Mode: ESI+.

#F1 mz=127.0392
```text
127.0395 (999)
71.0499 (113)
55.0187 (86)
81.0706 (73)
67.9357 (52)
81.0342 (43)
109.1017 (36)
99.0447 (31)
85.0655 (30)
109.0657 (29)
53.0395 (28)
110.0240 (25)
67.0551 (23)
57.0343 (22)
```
The ion is C6H7O3+. Retention 2.4 min.
Assigned peaks: 53.0395: C4H5+ (loss of C2H2O3); 55.0187: C3H3O+ (loss of C3H4O2); 57.0343: C3H5O+ (loss of C3H2O2); 71.0499: C4H7O+ (loss of C2O2); 81.0342: C5H5O+ (loss of CH2O2); 99.0447: C5H7O2+ (loss of CO); 127.0395: C6H7O3+ (precursor)

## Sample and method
Species: Mus musculus
Mass spectrometer: Q Exactive Plus
Health: influenza
Latitude and longitude as deposited: 35.19 N, 97.44 W
Extract: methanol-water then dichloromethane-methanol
Material: lung tissue
Treatment: influenza A virus infection
Method: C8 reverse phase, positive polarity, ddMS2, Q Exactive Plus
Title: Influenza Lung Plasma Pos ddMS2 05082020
